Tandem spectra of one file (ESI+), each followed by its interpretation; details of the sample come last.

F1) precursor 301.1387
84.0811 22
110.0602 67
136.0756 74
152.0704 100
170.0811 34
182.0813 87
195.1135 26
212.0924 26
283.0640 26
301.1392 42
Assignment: Composition C13H21N2O6+; not identified further. Observed at 3.4 min.
Fragment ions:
  m/z 301.1392 precursor
  m/z 212.0924 C10H14NO4+ loss of C3H7NO2
  m/z 195.1135 C10H15N2O2+
  m/z 182.0813 C9H12NO3+
  m/z 170.0811 C8H12NO3+
  m/z 152.0704 C8H10NO2+
  m/z 136.0756 C8H10NO+
  m/z 110.0602 C6H8NO+
  m/z 84.0811 C5H10N+

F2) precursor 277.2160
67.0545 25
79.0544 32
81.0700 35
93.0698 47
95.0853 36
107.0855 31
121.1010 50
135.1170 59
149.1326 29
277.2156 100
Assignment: FA 18:3;O, C18H30O3, [M+H-H2O]+ (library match). (fatty acid). Observed at 3.4 min.
Fragment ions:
  m/z 277.2156 precursor
  m/z 149.1326 C11H17+
  m/z 135.1170 C10H15+
  m/z 121.1010 C9H13+
  m/z 107.0855 C8H11+
  m/z 95.0853 C7H11+
  m/z 93.0698 C7H9+
  m/z 81.0700 C6H9+
  m/z 79.0544 C6H7+
  m/z 67.0545 C5H7+

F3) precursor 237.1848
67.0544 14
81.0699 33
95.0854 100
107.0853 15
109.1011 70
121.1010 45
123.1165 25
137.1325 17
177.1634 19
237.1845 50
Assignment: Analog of b-Caryophyllene oxide (C=C1CCC2OC2(C)CCC2C1CC2(C)C); mass difference +15.9949, +O. (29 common, 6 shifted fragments) So [M+H]+ of C15H24O2. Reads as an extra oxygen (hydroxylated or oxidized form). The formula is firmer than the structure. Observed at 3.5 min.
Fragment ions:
  m/z 237.1845 precursor
  m/z 177.1634 C13H21+ loss of C2H4O2
  m/z 137.1325 C10H17+
  m/z 123.1165 C9H15+
  m/z 121.1010 C9H13+
  m/z 109.1011 C8H13+
  m/z 107.0853 C8H11+
  m/z 95.0854 C7H11+
  m/z 81.0699 C6H9+
  m/z 67.0544 C5H7+

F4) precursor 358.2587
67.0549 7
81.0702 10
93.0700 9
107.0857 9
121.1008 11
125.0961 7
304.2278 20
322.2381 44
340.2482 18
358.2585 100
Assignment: Ion C19H36NO5+, likely [M+H]+ of C19H35NO5; structure open. Observed at 3.8 min.
Candidates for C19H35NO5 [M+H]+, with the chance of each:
  CC1NC(C2CCC(CCCCC(O)CC(=O)O)C(O)C2)CCC1O (in silico) 17%
  other 83%
Fragment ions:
  m/z 358.2585 precursor
  m/z 340.2482 C19H34NO4+ loss of H2O
  m/z 322.2381 C19H32NO3+ loss of 2 H2O
  m/z 304.2278 C19H30NO2+ loss of 3 H2O
  m/z 125.0961 C8H13O+
  m/z 121.1008 C9H13+
  m/z 107.0857 C8H11+
  m/z 93.0700 C7H9+
  m/z 81.0702 C6H9+
  m/z 67.0549 C5H7+

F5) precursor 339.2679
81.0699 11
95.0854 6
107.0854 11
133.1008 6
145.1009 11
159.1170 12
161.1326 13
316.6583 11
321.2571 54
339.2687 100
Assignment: Best ion formula, uncertain: C24H35O+. Observed at 5.1 min.
Fragment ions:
  m/z 339.2687 precursor
  m/z 321.2571 C24H33+ loss of H2O
  m/z 161.1326 C12H17+
  m/z 159.1170 C12H15+
  m/z 145.1009 C11H13+
  m/z 133.1008 C10H13+
  m/z 107.0854 C8H11+
  m/z 95.0854 C7H11+
  m/z 81.0699 C6H9+

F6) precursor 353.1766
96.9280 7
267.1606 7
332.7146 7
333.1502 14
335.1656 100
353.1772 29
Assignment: Best ion formula, uncertain: C20H22FN4O+. Observed at 6.6 min.
Fragment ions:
  m/z 353.1772 precursor
  m/z 335.1656 C20H20FN4+ loss of H2O

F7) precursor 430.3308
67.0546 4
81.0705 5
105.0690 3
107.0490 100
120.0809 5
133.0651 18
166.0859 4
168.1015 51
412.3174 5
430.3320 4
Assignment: Composition C27H44NO3+; not identified further. Observed at 7.1 min.
Fragment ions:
  m/z 430.3320 precursor
  m/z 168.1015 C9H14NO2+
  m/z 166.0859 C9H12NO2+
  m/z 133.0651 C9H9O+
  m/z 120.0809 C8H10N+
  m/z 107.0490 C7H7O+
  m/z 81.0705 C6H9+
  m/z 67.0546 C5H7+

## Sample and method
Organism or sample type: Mus musculus
Acquired on: Q Exactive
Preparation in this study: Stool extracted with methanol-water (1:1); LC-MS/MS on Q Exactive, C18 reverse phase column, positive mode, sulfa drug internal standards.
Treatment: MV
Time: post stress
Material: stool
Strain: C57BL/6N
Extract: methanol-water (1:1)
Sleep: ad libitum
Latitude and longitude as deposited: 42.06 N, 87.67 W
Method: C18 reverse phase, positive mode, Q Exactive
Data set: ONR Primary - Stool
